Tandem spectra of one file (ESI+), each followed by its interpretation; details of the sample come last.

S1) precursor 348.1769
201.1238 / 1.00 <C9H17N2O3+>, 86.0965 / 0.51 <C5H12N+>, 169.0497 / 0.36 <C8H9O4+>, 72.0811 / 0.13 <C4H10N+>, 125.0600 / 0.13 <C7H9O2+>, 120.0658 / 0.13 <C4H10NO3+>, 171.0655 / 0.12 <C8H11O4+>, 229.1184 / 0.11 <C10H17N2O4+>, 139.0393 / 0.11 <C7H7O3+>, 186.1131 / 0.11 <C9H16NO3+>
Annotation: Likely formula C14H25N3O7 ([M+H]+, ion C14H26N3O7+). Likely class: Polypeptides. Eluted at 38 s.

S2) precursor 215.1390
116.0707 / 1.00 <C5H10NO2+ from *N1CCCC1C(=O)O>, 72.0810 / 0.52 <C4H10N+ valine immonium>, 70.0654 / 0.11 <C4H8N+ pyrrolinium (proline/pyrrolidine immonium)>, 215.1389 / 0.09 <C10H19N2O3+ precursor>, 86.0965 / 0.09 <C5H12N+>, 117.0740 / 0.06, 55.0547 / 0.03 <C4H7+>, 73.0843 / 0.02, 102.0550 / 0.02, 170.0810 / 0.01 <C8H12NO3+>
Annotation: Putatively Valylproline (C10H18N2O3, [M+H]+): CC(C)C(N)C(=O)N1CCCC1C(=O)O. Class: Carboxylic acids and derivatives. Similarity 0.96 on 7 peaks. Eluted at 34 s.

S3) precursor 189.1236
86.0965 / 1.00 <C5H12N+>, 143.1181 / 0.78 <C7H15N2O+>, 132.1021 / 0.52 <C6H14NO2+>, 75.0555 / 0.25 <C2H7N2O+>, 144.1213 / 0.06, 87.0998 / 0.06, 69.0702 / 0.04 <C5H9+>, 130.0501 / 0.03, 133.1053 / 0.03, 189.1236 / 0.03 <C8H17N2O3+ precursor>
Annotation: Likely formula C8H16N2O3 ([M+H]+, ion C8H17N2O3+). Likely class: Carboxylic acids and derivatives. Eluted at 33 s.
Possible structures for C8H16N2O3 [M+H]+ (probability): Gly-Ile, CCC(C)C(NC(=O)CN)C(=O)O: 0.15 | Gly-Leu, CC(C)CC(NC(=O)CN)C(=O)O: 0.12 | none of these: 0.73

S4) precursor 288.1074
271.0812 / 1.00 <C12H15O7+>, 165.0548 / 0.58 <C9H9O3+>, 253.0707 / 0.56 <C12H13O6+>, 225.0758 / 0.44 <C11H13O5+>, 183.0656 / 0.35 <C9H11O4+>, 193.0500 / 0.34 <C10H9O4+>, 235.0602 / 0.32 <C12H11O5+>, 152.0707 / 0.31 <C8H10NO2+>, 243.0864 / 0.24 <C11H15O6+>, 207.0654 / 0.21 <C11H11O4+>
Annotation: The ion is C12H18NO7+. Eluted at 53 s.

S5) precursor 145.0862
127.0756 / 1.00 <C7H11O2+>, 99.0441 / 0.71 <C5H7O2+>, 85.0285 / 0.59 <C4H5O2+>, 81.0700 / 0.54 <C6H9+>, 100.1121 / 0.53, 122.0194 / 0.40, 84.9597 / 0.27, 71.0494 / 0.20 <C4H7O+>, 127.0392 / 0.18, 85.0648 / 0.13 <C5H9O+>
Annotation: Likely formula C7H12O3 ([M+H]+, ion C7H13O3+). Eluted at 39 s.
Possible structures for C7H12O3 [M+H]+ (probability): 3-(oxolan-2-yl)propanoic acid, O=C(O)CCC1CCCO1: 0.06 | 5-(2-hydroxypropyl)oxolan-2-one, CC(O)CC1CCC(=O)O1: 0.04 | none of these: 0.90

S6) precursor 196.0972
81.0336 / 1.00 <C5H5O+>, 196.0973 / 0.66 <C10H14NO3+ precursor>, 87.0441 / 0.17 <C4H7O2+>, 110.0602 / 0.15 <C6H8NO+>, 152.0707 / 0.12 <C8H10NO2+>, 85.0285 / 0.11 <C4H5O2+>, 178.0864 / 0.10 <C10H12NO2+>, 137.0599 / 0.10 <C8H9O2+>, 96.0443 / 0.08 <C5H6NO+>, 180.0657 / 0.07 <C9H10NO3+>
Annotation: The ion is C10H14NO3+. Eluted at 25 s.
Possible structures (probability): 1-(furan-2-ylmethyl)pyrrolidine-2-carboxylic acid, O=C(O)C1CCCN1Cc1ccco1 as [M+H]+: 0.25 | Difurfuryl ether, c1coc(COCc2ccco2)c1 as [M+NH4]+: 0.07 | none of these: 0.68

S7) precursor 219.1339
60.0448 / 1.00 <C2H6NO+>, 132.1021 / 0.95 <C6H14NO2+>, 173.1286 / 0.88 <C8H17N2O2+>, 86.0965 / 0.86 <C5H12N+>, 219.1338 / 0.18 <C9H19N2O4+ precursor>, 111.0441 / 0.15, 128.1072 / 0.11 <C7H14NO+>, 124.0395 / 0.09, 174.1320 / 0.09, 201.1236 / 0.08 <C9H17N2O3+>
Annotation: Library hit: Serylleucine; C9H18N2O4; [M+H]+; C(CC(C)C)(NC(=O)C(N)CO)C(=O)O. The spectrum does not separate it from Ser-Ile (CCC(C)C(NC(=O)C(N)CO)C(=O)O). Class: Organic acids and derivatives / Carboxylic acids and derivatives. Eluted at 31 s.

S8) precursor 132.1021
86.0965 / 1.00 <C5H12N+>, 72.9374 / 0.13, 113.9639 / 0.11, 132.1022 / 0.06 <C6H14NO2+ precursor>, 87.0998 / 0.06, 74.0239 / 0.05 <C2H4NO2+>, 69.0702 / 0.05 <C5H9+>, 90.9477 / 0.05, 122.0194 / 0.04, 88.0393 / 0.03
Annotation: Likely formula C6H13NO2 ([M+H]+, ion C6H14NO2+). Likely class: Carboxylic acids and derivatives. Eluted at 47 s.
Possible structures for C6H13NO2 [M+H]+ (probability): Leucine, CC(C)CC(N)C(=O)O: 0.23 | Isoleucine, CCC(C)C(N)C(=O)O: 0.12 | Norleucine, CCCCC(N)C(=O)O: 0.05 | none of these: 0.60

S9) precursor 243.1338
86.0965 / 1.00 <C5H12N+>, 197.1288 / 0.93 <C10H17N2O2+>, 84.0445 / 0.72 <C4H6NO+>, 132.1022 / 0.52 <C6H14NO2+>, 129.0660 / 0.37 <C5H9N2O2+>, 243.1337 / 0.16 <C11H19N2O4+ precursor>, 198.1325 / 0.09, 69.0701 / 0.07 <C5H9+>, 70.0654 / 0.07 <C4H8N+>, 225.1231 / 0.06 <C11H17N2O3+>
Annotation: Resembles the [M+H]+ spectrum of Pyroglutamylvaline (CC(C)C(NC(=O)C1CCC(=O)N1)C(=O)O, m/z 229.1183); the precursor differs by +CH2. Likely C11H18N2O4, observed as [M+H]+. Suggests one more CH2 (methylated form or homolog). The formula is firmer than the structure. Eluted at 35 s.

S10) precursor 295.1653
295.1651 / 1.00 <C15H23N2O4+ precursor>, 130.0865 / 0.43 <C6H12NO2+>, 84.0809 / 0.36 <C5H10N+>, 96.0444 / 0.09 <C5H6NO+>, 200.1284 / 0.06 <C10H18NO3+>, 86.0965 / 0.05 <C5H12N+>, 251.1137 / 0.04, 71.0494 / 0.04 <C4H7O+>, 225.1232 / 0.04 <C11H17N2O3+>, 131.0900 / 0.03
Annotation: The ion is C15H23N2O4+. Likely class: Carboxylic acids and derivatives. Eluted at 41 s.

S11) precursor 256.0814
192.0657 / 1.00 <C10H10NO3+>, 238.0709 / 0.98 <C11H12NO5+>, 180.0656 / 0.62 <C9H10NO3+>, 222.0760 / 0.60, 164.0706 / 0.52 <C9H10NO2+>, 256.0813 / 0.41 <C11H14NO6+ precursor>, 182.0815 / 0.34 <C9H12NO3+>, 194.0815 / 0.32 <C10H12NO3+>, 197.0925 / 0.30, 154.0863 / 0.23 <C8H12NO2+>
Annotation: The ion is C11H14NO6+. Eluted at 26 s.

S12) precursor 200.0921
154.0864 / 1.00 <C8H12NO2+>, 200.0921 / 0.26 <C9H14NO4+ precursor>, 156.1019 / 0.21 <C8H14NO2+>, 182.0815 / 0.20 <C9H12NO3+>, 126.0915 / 0.14 <C7H12NO+>, 128.9510 / 0.11, 155.0897 / 0.10, 155.0703 / 0.10 <C8H11O3+>, 86.0965 / 0.08 <C5H12N+>, 88.0394 / 0.07 <C3H6NO2+>
Annotation: Best ion formula, uncertain: C9H14NO4+. Eluted at 36 s.

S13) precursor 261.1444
197.1288 / 1.00 <C10H17N2O2+>, 243.1338 / 0.53 <C11H19N2O4+>, 86.0964 / 0.47 <C5H12N+>, 132.1021 / 0.37 <C6H14NO2+>, 84.0444 / 0.35 <C4H6NO+>, 129.0660 / 0.24 <C5H9N2O2+>, 198.1322 / 0.13, 102.0550 / 0.08 <C4H8NO2+>, 244.1375 / 0.07, 225.1233 / 0.06 <C11H17N2O3+>
Annotation: Likely formula C11H20N2O5 ([M+H]+, ion C11H21N2O5+). Eluted at 35 s.
Possible structures for C11H20N2O5 [M+H]+ (probability): glutamylisoleucine, CCC(C)C(NC(=O)C(N)CCC(=O)O)C(=O)O: 0.43 | Glu-Leu, CC(C)CC(NC(=O)C(N)CCC(=O)O)C(=O)O: 0.03 | gamma-Glu-Ile, CCC(C)C(NC(=O)CCC(N)C(=O)O)C(=O)O: 0.03 | none of these: 0.51

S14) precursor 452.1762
111.0442 / 1.00 <C6H7O2+>, 83.0492 / 0.16 <C5H7O+>, 109.0285 / 0.13 <C6H5O2+>, 127.0392 / 0.12 <C6H7O3+>, 85.0284 / 0.07 <C4H5O2+>, 255.0864 / 0.06 <C12H15O6+>, 112.0475 / 0.06, 81.0336 / 0.05 <C5H5O+>, 145.0498 / 0.05 <C6H9O4+>, 237.0755 / 0.05 <C12H13O5+>
Annotation: Likely formula C18H26O12 ([M+NH4]+, ion C18H30NO12+). Eluted at 50 s.

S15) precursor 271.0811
127.0392 / 1.00 <C6H7O3+>, 165.0547 / 0.18 <C9H9O3+>, 116.0707 / 0.16, 109.0285 / 0.16 <C6H5O2+>, 207.0656 / 0.13 <C11H11O4+>, 253.0707 / 0.12 <C12H13O6+>, 225.0757 / 0.11 <C11H13O5+>, 81.0337 / 0.10 <C5H5O+>, 183.0655 / 0.10 <C9H11O4+>, 235.0601 / 0.09 <C12H11O5+>
Annotation: The ion is C12H15O7+. Eluted at 40 s.

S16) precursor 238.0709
192.0658 / 1.00 <C10H10NO3+>, 238.0710 / 0.34 <C11H12NO5+ precursor>, 193.0694 / 0.11, 164.0706 / 0.11 <C9H10NO2+>, 192.1021 / 0.10, 175.1230 / 0.05, 220.0967 / 0.04, 178.0726 / 0.04, 148.1122 / 0.04, 163.0754 / 0.03
Annotation: Likely formula C11H11NO5 ([M+H]+, ion C11H12NO5+). Eluted at 44 s.

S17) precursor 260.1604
242.1497 / 1.00 <C11H20N3O3+>, 197.1288 / 0.90 <C10H17N2O2+>, 86.0965 / 0.59 <C5H12N+>, 243.1339 / 0.46 <C11H19N2O4+>, 242.0658 / 0.42, 84.0445 / 0.40 <C4H6NO+>, 86.0601 / 0.37 <C4H8NO+>, 132.1021 / 0.33 <C6H14NO2+>, 83.0605 / 0.31 <C4H7N2+>, 196.0608 / 0.27
Annotation: Likely formula C11H21N3O4 ([M+H]+, ion C11H22N3O4+). Eluted at 33 s.
Possible structures for C11H21N3O4 [M+H]+ (probability): Gln-Ile, CCC(C)C(NC(=O)C(N)CCC(N)=O)C(=O)O: 0.10 | Gln-Leu, CC(C)CC(NC(=O)C(N)CCC(N)=O)C(=O)O: 0.06 | none of these: 0.84

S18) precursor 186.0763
140.0709 / 1.00 <C7H10NO2+>, 112.0758 / 0.22 <C6H10NO+>, 170.0812 / 0.18, 186.0763 / 0.14 <C8H12NO4+ precursor>, 84.0445 / 0.13 <C4H6NO+>, 141.0741 / 0.08, 126.0551 / 0.07 <C6H8NO2+>, 142.1228 / 0.05, 142.0864 / 0.05 <C7H12NO2+>, 169.0497 / 0.03
Annotation: The ion is C8H12NO4+. Eluted at 25 s.
Possible structures for C8H11NO4 [M+H]+ (probability): 1-(2-oxopropanoyl)pyrrolidine-2-carboxylic acid, CC(=O)C(=O)N1CCCC1C(=O)O: 0.23 | none of these: 0.77

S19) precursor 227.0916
167.0703 / 1.00 <C9H11O3+>, 177.0548 / 0.35 <C10H9O3+>, 149.0598 / 0.17 <C9H9O2+>, 168.0735 / 0.10, 209.0810 / 0.10 <C11H13O4+>, 121.0649 / 0.09 <C8H9O+>, 136.0760 / 0.08, 137.0600 / 0.07 <C8H9O2+>, 84.0808 / 0.07, 209.0921 / 0.06
Annotation: Likely formula C11H14O5 ([M+H]+, ion C11H15O5+). Eluted at 27 s.

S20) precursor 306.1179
127.0392 / 1.00 <C6H7O3+>, 109.0285 / 0.69 <C6H5O2+>, 97.0285 / 0.46 <C5H5O2+>, 85.0285 / 0.46 <C4H5O2+>, 111.0442 / 0.32 <C6H7O2+>, 145.0498 / 0.29 <C6H9O4+>, 81.0336 / 0.24 <C5H5O+>, 69.0338 / 0.23 <C4H5O+>, 271.0809 / 0.16 <C12H15O7+>, 163.0602 / 0.14 <C6H11O5+>
Annotation: Likely formula C12H16O8 ([M+NH4]+, ion C12H20NO8+). Eluted at 31 s.

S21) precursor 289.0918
127.0392 / 1.00 <C6H7O3+>, 97.0285 / 0.94 <C5H5O2+>, 205.0498 / 0.38 <C11H9O4+>, 86.0965 / 0.23, 81.0336 / 0.22 <C5H5O+>, 223.0603 / 0.22 <C11H11O5+>, 129.0548 / 0.20 <C6H9O3+>, 289.0914 / 0.20 <C12H17O8+ precursor>, 157.1336 / 0.19, 253.0710 / 0.18 <C12H13O6+>
Annotation: Formula C12H16O8 ([M+H]+), rings plus double bonds: 5. No structure assigned. Eluted at 25 s.

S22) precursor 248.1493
134.0815 / 1.00 <C5H12NO3+>, 104.0529 / 0.95, 56.0500 / 0.41 <C3H6N+>, 248.1493 / 0.41 <C11H22NO5+ precursor>, 230.1387 / 0.38 <C11H20NO4+>, 184.0432 / 0.33, 230.0483 / 0.30, 70.0655 / 0.28 <C4H8N+>, 86.0965 / 0.24 <C5H12N+>, 69.0702 / 0.23 <C5H9+>
Annotation: Likely formula C11H21NO5 ([M+H]+, ion C11H22NO5+). Likely class: Carboxylic acids and derivatives. Eluted at 39 s.

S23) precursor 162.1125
127.0756 / 1.00 <C7H11O2+>, 139.9825 / 0.40, 85.0285 / 0.21 <C4H5O2+>, 81.0700 / 0.13 <C6H9+>, 116.9663 / 0.11, 80.9452 / 0.09, 128.0789 / 0.06, 84.9598 / 0.06, 69.0338 / 0.05 <C4H5O+>, 145.0861 / 0.04 <C7H13O3+>
Annotation: Likely formula C7H12O3 ([M+NH4]+, ion C7H16NO3+). Eluted at 39 s.

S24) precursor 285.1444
285.1443 / 1.00 <C13H21N2O5+ precursor>, 197.0924 / 0.28 <C9H13N2O3+>, 241.0818 / 0.16 <C10H13N2O5+>, 270.1209 / 0.14 <C12H18N2O5+•>, 226.1311 / 0.12 <C11H18N2O3+•>, 198.0959 / 0.03, 271.1244 / 0.02, 242.0853 / 0.02, 227.1347 / 0.02, 195.1132 / 0.02 <C10H15N2O2+>
Annotation: Neutral formula C13H20N2O5 ([M+H]+); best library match Palythene, SMILES CC=CNC1=C(OC)C(=NCC(=O)O)CC(O)(CO)C1. The spectrum does not separate it from CCC=NC1=C(OC)C(=NCC(=O)O)CC(O)(CO)C1. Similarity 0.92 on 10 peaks. Eluted at 29 s.

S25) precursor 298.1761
280.1655 / 1.00 <C14H22N3O3+>, 298.1761 / 0.71 <C14H24N3O4+ precursor>, 125.0712 / 0.29 <C6H9N2O+>, 81.0448 / 0.25 <C4H5N2+>, 142.0977 / 0.24 <C6H12N3O+>, 124.0871 / 0.22 <C6H10N3+>, 281.1692 / 0.20, 107.0604 / 0.20 <C6H7N2+>, 262.1547 / 0.13 <C14H20N3O2+>, 280.1180 / 0.10
Annotation: Likely formula C14H23N3O4 ([M+H]+, ion C14H24N3O4+). Likely class: Fatty Acyls. Eluted at 46 s.
Possible structures for C14H23N3O4 [M+H]+ (probability): O=C(O)CCCCCCC(=O)NC(CO)Cc1cnc[nH]1 (in silico): 0.20 | none of these: 0.80

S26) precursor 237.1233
175.1232 / 1.00 <C11H15N2+>, 148.1123 / 0.91 <C10H14N+>, 192.0657 / 0.53 <C10H10NO3+>, 158.0965 / 0.19 <C11H12N+>, 94.0652 / 0.12 <C6H8N+>, 176.1265 / 0.12, 84.0809 / 0.11 <C5H10N+>, 149.1155 / 0.10, 132.0481 / 0.09, 176.1072 / 0.08 <C11H14NO+>
Annotation: The ion is C12H17N2O3+. Eluted at 48 s.
Possible structures for C12H18N2O4 [M+H-H2O]+ (probability): pyrraline, NC(CCCCn1c(C=O)ccc1CO)C(=O)O: 0.15 | none of these: 0.85

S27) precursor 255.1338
127.0392 / 1.00 <C6H7O3+>, 84.0809 / 0.84 <C5H10N+>, 227.1391 / 0.78 <C11H19N2O3+>, 191.1181 / 0.75 <C11H15N2O+>, 255.1332 / 0.56 <C12H19N2O4+ precursor>, 130.0502 / 0.30 <C5H8NO3+>, 130.0866 / 0.28 <C6H12NO2+>, 146.0604 / 0.28 <C9H8NO+>, 192.0656 / 0.25 <C10H10NO3+>, 167.0857 / 0.24
Annotation: The ion is C12H19N2O4+. Eluted at 41 s.

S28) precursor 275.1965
275.1964 / 1.00 <C13H27N2O4+ precursor>, 173.1287 / 0.58 <C8H17N2O2+>, 84.0809 / 0.44 <C5H10N+>, 86.0965 / 0.29 <C5H12N+>, 138.0552 / 0.28 <C7H8NO2+>, 130.0865 / 0.26 <C6H12NO2+>, 205.1549 / 0.16 <C9H21N2O3+>, 124.1123 / 0.15 <C8H14N+>, 257.1863 / 0.14 <C13H25N2O3+>, 84.0445 / 0.14 <C4H6NO+>
Annotation: Likely formula C13H26N2O4 ([M+H]+, ion C13H27N2O4+). Eluted at 31 s.

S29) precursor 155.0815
155.0815 / 1.00 <C7H11N2O2+ precursor>, 137.0712 / 0.76 <C7H9N2O+>, 113.9638 / 0.50, 79.0214 / 0.36, 110.0714 / 0.22, 110.0602 / 0.22 <C6H8NO+>, 72.9374 / 0.19, 107.0604 / 0.14 <C6H7N2+>, 111.0441 / 0.13 <C6H7O2+>, 84.0445 / 0.12 <C4H6NO+>
Annotation: The ion is C7H11N2O2+. Eluted at 26 s.

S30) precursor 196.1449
95.0604 / 1.00 <C5H7N2+>, 196.1449 / 0.57 <C10H18N3O+ precursor>, 112.0870 / 0.53 <C5H10N3+>, 178.1341 / 0.19 <C10H16N3+>, 85.0285 / 0.14, 179.1180 / 0.13 <C10H15N2O+>, 172.9524 / 0.10, 145.0498 / 0.09, 127.0392 / 0.07, 178.0865 / 0.07
Annotation: Likely formula C10H17N3O ([M+H]+, ion C10H18N3O+). Likely class: Fatty Acyls. Eluted at 42 s.

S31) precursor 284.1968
266.1862 / 1.00 <C14H24N3O2+>, 284.1968 / 0.68 <C14H26N3O3+ precursor>, 142.0977 / 0.30 <C6H12N3O+>, 248.1756 / 0.28 <C14H22N3O+>, 125.0712 / 0.27 <C6H9N2O+>, 107.0604 / 0.25 <C6H7N2+>, 124.0871 / 0.25 <C6H10N3+>, 81.0449 / 0.17 <C4H5N2+>, 267.1902 / 0.16, 208.0604 / 0.08
Annotation: Likely formula C14H25N3O3 ([M+H]+, ion C14H26N3O3+). Eluted at 42 s.
Possible structures for C14H25N3O3 [M+H]+ (probability): CCCCCC(O)CC(=O)NC(CO)Cc1cnc[nH]1 (in silico): 0.06 | O=C(CCCCCCCO)NC(CO)Cc1cnc[nH]1 (in silico): 0.03 | CCC(O)CCCCC(=O)NC(CO)Cc1cnc[nH]1 (in silico): 0.03 | none of these: 0.88

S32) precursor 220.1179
90.0549 / 1.00 <C3H8NO2+>, 220.1178 / 0.34 <C9H18NO5+ precursor>, 202.1077 / 0.31 <C9H16NO4+>, 184.0971 / 0.22 <C9H14NO3+>, 116.0343 / 0.16 <C4H6NO3+ from *C(=O)NCCC(=O)O>, 124.0759 / 0.12 <C7H10NO+>, 72.0446 / 0.09 <C3H6NO+>, 85.0648 / 0.08 <C5H9O+>, 98.0236 / 0.07 <C4H4NO2+>, 103.0753 / 0.07 <C5H11O2+ from *C(O)C(C)(C)CO>
Annotation: Neutral formula C9H17NO5 ([M+H]+); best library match pantothenic acid, SMILES CC(C)(CO)C(O)C(=O)NCCC(=O)O. Belongs to Organooxygen compounds. Eluted at 35 s.

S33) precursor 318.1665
201.1237 / 1.00 <C9H17N2O3+>, 86.0965 / 0.68 <C5H12N+>, 143.1181 / 0.30 <C7H15N2O+>, 148.0606 / 0.19 <C5H10NO4+>, 173.1287 / 0.10 <C8H17N2O2+>, 183.1131 / 0.09 <C9H15N2O2+>, 200.1397 / 0.09 <C9H18N3O2+>, 229.1181 / 0.09 <C10H17N2O4+>, 202.1272 / 0.08, 141.1025 / 0.08 <C7H13N2O+>
Annotation: Likely formula C13H23N3O6 ([M+H]+, ion C13H24N3O6+). Eluted at 35 s.

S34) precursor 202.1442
144.1021 / 1.00 <C7H14NO2+>, 186.0916 / 0.52, 130.0865 / 0.48 <C6H12NO2+>, 116.1071 / 0.41 <C6H14NO+>, 156.1383 / 0.39 <C9H18NO+>, 98.0965 / 0.38 <C6H12N+>, 184.0971 / 0.29, 158.1175 / 0.28 <C8H16NO2+>, 174.0915 / 0.23, 86.0965 / 0.22 <C5H12N+>
Annotation: Likely formula C10H19NO3 ([M+H]+, ion C10H20NO3+). Likely class: Carboxylic acids and derivatives. Eluted at 30 s.
Possible structures for C10H19NO3 [M+H]+ (probability): CC(=O)CCNC(CC(C)C)C(=O)O (in silico): 0.13 | CC(=O)CC(C)NC(C(=O)O)C(C)C: 0.07 | none of these: 0.80

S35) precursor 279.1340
136.0760 / 1.00 <C8H10NO+ tyrosine immonium>, 116.0708 / 0.84 <C5H10NO2+ from *N1CCCC1C(=O)O>, 70.0654 / 0.13 <C4H8N+ pyrrolinium (proline/pyrrolidine immonium)>, 279.1337 / 0.12 <C14H19N2O4+ precursor>, 137.0793 / 0.07, 119.0493 / 0.05 <C8H7O+>, 117.0741 / 0.05, 262.1074 / 0.05 <C14H16NO4+>, 72.0810 / 0.04 <C4H10N+>, 114.0552 / 0.03 <C5H8NO2+ from *N1CCCC1C(=O)O>
Annotation: C14H18N2O4, seen as [M+H]+. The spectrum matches tyrosyl-proline, NC(Cc1ccc(O)cc1)C(=O)N1CCCC1C(=O)O (MSI level 2). Eluted at 39 s.

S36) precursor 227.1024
84.0808 / 1.00 <C5H10N+>, 70.0654 / 0.61 <C4H8N+>, 181.1337 / 0.49, 209.0922 / 0.35 <C10H13N2O3+>, 136.0760 / 0.32 <C8H10NO+>, 181.0973 / 0.31 <C9H13N2O2+>, 116.0707 / 0.26 <C5H10NO2+>, 84.0444 / 0.25 <C4H6NO+>, 182.0814 / 0.21 <C9H12NO3+>, 227.1021 / 0.17 <C10H15N2O4+ precursor>
Annotation: Likely formula C10H14N2O4 ([M+H]+, ion C10H15N2O4+). Likely class: Carboxylic acids and derivatives. Eluted at 32 s.

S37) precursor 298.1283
280.1178 / 1.00 <C14H18NO5+>, 234.1124 / 0.91 <C13H16NO3+>, 262.1073 / 0.75 <C14H16NO4+>, 120.0809 / 0.45 <C8H10N+>, 131.0579 / 0.18, 132.0810 / 0.18 <C9H10N+>, 281.1213 / 0.17, 252.1230 / 0.17 <C13H18NO4+>, 198.0918 / 0.15 <C13H12NO+>, 235.1160 / 0.15
Annotation: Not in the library, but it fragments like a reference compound (O=CC(NC(Cc1ccccc1)C(=O)O)C(O)C(O)C(O)CO) offset by -30.0106 = -CH2O. Formula C14H19NO6, [M+H]+. The link is tentative. Eluted at 34 s.

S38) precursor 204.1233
109.0650 / 1.00 <C7H9O+>, 100.0393 / 0.42 <C4H6NO2+>, 108.0445 / 0.41 <C6H6NO+>, 186.1128 / 0.40 <C9H16NO3+>, 169.0859 / 0.31 <C9H13O3+>, 86.0966 / 0.26 <C5H12N+>, 155.1068 / 0.24, 60.0448 / 0.21 <C2H6NO+>, 127.0756 / 0.20 <C7H11O2+>, 84.0445 / 0.18 <C4H6NO+>
Annotation: The ion is C9H18NO4+. Eluted at 45 s.

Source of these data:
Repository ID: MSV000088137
